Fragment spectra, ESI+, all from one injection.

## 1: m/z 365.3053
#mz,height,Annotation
323.260,61,
306.252,55,
305.246,382,
287.235,38,
277.253,94,C19H33O+ (C4H8O2 lost)
235.171,44,
208.177,119,
207.174,1000,C14H23O+
193.155,35,
189.165,130,
175.145,48,
173.134,32,
165.127,78,C11H17O+
163.147,41,
161.132,61,
157.100,36,
153.127,51,C10H17O+
151.112,129,C10H15O+
149.132,92,
149.024,40,
147.116,98,C11H15+
145.101,45,C11H13+
-> Likely formula C23H40O3 ([M+H]+, ion C23H41O3+). Eluted at 5.2 min.

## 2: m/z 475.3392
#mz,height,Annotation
475.340,1000,
473.338,176,
363.252,90,C22H35O4+
319.220,38,
305.246,148,
277.258,44,
264.164,135,
263.201,41,C17H27O2+
263.161,767,C14H24NaO3+
255.121,49,C11H20NaO5+
249.147,42,C15H21O3+
237.227,44,
207.174,248,C14H23O+
193.121,34,C12H17O2+
181.157,37,
181.120,31,C9H18NaO2+
163.144,38,
161.129,42,
149.134,87,
147.115,57,
-> Composition C27H48NaO5+; not identified further. This ion alone may not settle the call. Eluted at 5.2 min.

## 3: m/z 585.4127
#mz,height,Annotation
585.413,1000,C30H55F2N6OS+ precursor
551.350,34,
516.379,30,C28H52F2N3OS+ (C2H3N3 lost)
515.368,120,C26H49F2N6S+ (C4H6O lost)
513.357,67,
357.277,41,
346.244,77,
345.239,410,
327.230,34,C15H28FN6O+
321.249,33,
306.250,43,
305.248,75,
278.145,47,
277.139,229,
264.165,92,
263.161,674,
212.198,35,
209.157,31,C8H19F2N4+
209.113,109,
199.136,25,
161.133,30,
149.131,36,
-> Formula only (level 4): C30H54F2N6OS, [M+H]+. Eluted at 5.4 min.

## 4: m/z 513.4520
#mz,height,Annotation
477.432,373,
459.420,310,C31H55O2+ (3 H2O lost)
263.237,496,
245.226,297,
241.214,191,
238.223,193,
237.221,871,C16H29O+
223.205,1000,C15H27O+
219.211,532,C16H27+
205.195,696,C15H25+
195.174,326,C13H23O+
189.162,151,
181.159,158,C12H21O+
177.163,755,C13H21+
175.147,196,C13H19+
167.142,183,
165.163,146,C12H21+
163.147,546,
161.132,240,
153.126,471,
149.132,843,
147.116,207,C11H15+
-> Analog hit: *OCCCCCCCCCCCCCCC(=O)O with * = one 16:1 acyl chain | [M+H]+ | delta +18.0106 | +H2O. (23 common, 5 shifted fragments) Ion formula C31H61O5+. The formula is firmer than the structure. Eluted at 5.9 min.

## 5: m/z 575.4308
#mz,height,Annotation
575.426,1000,C35H59O6+ precursor
420.316,154,
419.313,515,C26H43O4+
359.294,54,C24H39O2+
345.240,49,
342.292,35,
341.284,156,C24H37O+
324.276,62,
323.272,188,C24H35+
319.225,115,C20H31O3+
305.248,167,
303.228,38,
291.230,43,C19H31O2+
235.165,40,
223.132,57,C13H19O3+
221.153,227,C14H21O2+
213.161,38,
181.158,83,C12H21O+
165.126,36,
163.147,124,
159.119,37,
149.133,54,
-> Composition C35H59O6+; not identified further. Eluted at 6.1 min.

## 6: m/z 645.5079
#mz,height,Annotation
611.508,72,
357.280,113,
345.240,135,C22H33O3+
339.267,114,C24H35O+
338.343,177,
323.259,183,
321.255,111,
306.253,188,
305.248,1000,
287.238,105,
277.252,55,C19H33O+
217.143,139,C11H21O4+
208.178,78,
207.174,448,C14H23O+
199.137,51,
189.163,65,C14H21+
175.147,49,C13H19+
163.148,86,
153.127,118,C10H17O+
151.112,75,C10H15O+
149.131,123,
147.117,100,C11H15+
-> Composition C40H69O6+; not identified further. Eluted at 6.3 min.

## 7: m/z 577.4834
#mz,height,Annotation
575.414,182,
560.477,60,
559.473,129,C36H63O4+ (H2O lost)
542.461,48,
541.463,124,C36H61O3+ (2 H2O lost)
461.398,79,C30H53O3+
443.390,53,
306.251,232,
305.248,1000,
287.237,164,C20H31O+
277.253,124,C19H33O+
235.168,51,C15H23O2+
208.177,56,
207.174,424,C14H23O+
205.160,49,
189.162,68,
165.127,53,C11H17O+
163.149,89,
161.133,91,
151.112,105,C10H15O+
149.132,103,
147.117,87,C11H15+
-> Best ion formula, uncertain: C36H65O5+. Eluted at 6.6 min.

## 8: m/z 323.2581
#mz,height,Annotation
321.166,41,
306.251,105,
305.247,389,
287.239,67,
277.254,154,
249.184,53,C16H25O2+ (C4H10O lost)
235.167,52,
208.175,123,
207.174,1000,C14H23O+
189.164,126,C14H21+
179.140,54,
175.112,45,
165.127,218,C11H17O+
163.148,47,
161.132,77,
157.100,59,C12H13+
153.127,213,C10H17O+
151.112,416,C10H15O+
150.099,41,
149.130,99,
147.117,136,C11H15+
145.101,134,C11H13+
-> Composition C20H35O3+; not identified further. Eluted at 6.6 min.

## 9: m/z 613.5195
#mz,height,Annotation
613.518,1000,C40H69O4+ precursor
595.508,75,C40H67O3+ (H2O lost)
577.501,51,
429.370,47,C29H49O2+
415.358,56,C28H47O2+
401.339,45,C27H45O2+
345.278,46,C23H37O2+
319.261,47,C21H35O2+
307.261,100,C20H35O2+
306.252,116,
305.246,397,
287.235,58,C20H31O+
277.250,43,
189.164,58,
177.162,53,
175.147,78,
173.132,43,C13H17+
161.132,143,
159.117,58,C12H15+
149.134,94,
147.116,66,C11H15+
145.102,58,C11H13+
-> Composition C40H69O4+; not identified further. Eluted at 6.9 min.

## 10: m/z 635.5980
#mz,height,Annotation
633.453,473,
286.272,118,
284.268,96,
283.262,458,C18H35O2+
266.253,199,
265.251,1000,C18H33O+
248.246,168,
247.242,832,C18H31+
213.185,126,C13H25O2+
209.192,88,
205.195,96,C15H25+
199.169,98,C12H23O2+
195.174,192,C13H23O+
191.180,143,C14H23+
185.153,120,C11H21O2+
181.157,208,
177.161,259,
167.141,251,
163.147,165,
157.122,90,C9H17O2+
153.127,129,C10H17O+
149.132,327,
-> Composition C41H79O4+; not identified further. Class: Fatty Acyls. Eluted at 7.6 min.

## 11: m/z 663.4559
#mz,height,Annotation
663.460,192,C42H64O4P+ precursor
609.403,40,C38H58O4P+ (C4H6 lost)
608.394,118,
607.395,371,
553.336,75,
552.333,237,
551.450,11,
551.330,726,C34H48O4P+
551.199,10,
497.274,62,
496.271,322,
495.267,1000,C30H40O4P+
441.210,22,
440.206,111,
439.204,350,C26H32O4P+
384.138,30,
383.142,88,
363.173,18,
359.257,13,
352.357,44,
350.339,18,
327.079,25,
-> [M+H]+ of Tris(2,4-di-tert-butylphenyl)phosphate (C42H63O4P); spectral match. CC(C)(C)c1ccc(OP(=O)(Oc2ccc(C(C)(C)C)cc2C(C)(C)C)Oc2ccc(C(C)(C)C)cc2C(C)(C)C)c(C(C)(C)C)c1. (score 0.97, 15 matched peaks). Eluted at 7.7 min.

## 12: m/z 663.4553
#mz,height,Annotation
663.461,427,
661.576,35,
660.587,51,
609.365,28,
608.392,125,
607.389,393,C38H56O4P+ (C4H8 lost)
553.331,34,
552.333,242,
551.327,771,C34H48O4P+
497.271,104,
496.270,361,
495.265,1000,C30H40O4P+
440.208,75,
439.204,396,C26H32O4P+
384.151,64,
383.147,97,
352.356,54,
350.341,27,
307.112,31,
-> Putatively Tris(2,4-di-tert-butylphenyl)phosphate (C42H63O4P, [M+H]+): CC(C)(C)c1ccc(OP(=O)(Oc2ccc(C(C)(C)C)cc2C(C)(C)C)Oc2ccc(C(C)(C)C)cc2C(C)(C)C)c(C(C)(C)C)c1 No standard was run, so an isomer is possible. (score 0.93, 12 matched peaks). Eluted at 7.8 min.

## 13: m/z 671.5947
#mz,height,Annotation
671.592,1000,C42H80NaO4+ precursor
362.304,30,
361.307,114,C22H42NaO2+
333.275,37,C20H38NaO2+
-> Composition C42H80NaO4+; not identified further. Eluted at 8.9 min.

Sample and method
Instrument: maXis
Run type: standard
Material: synthetic acyl ester mixture with fatty acid C20:2
Method: LC-MS/MS, maXis Q-ToF, positive mode
Study: Synthetic mixtures of acyl esters
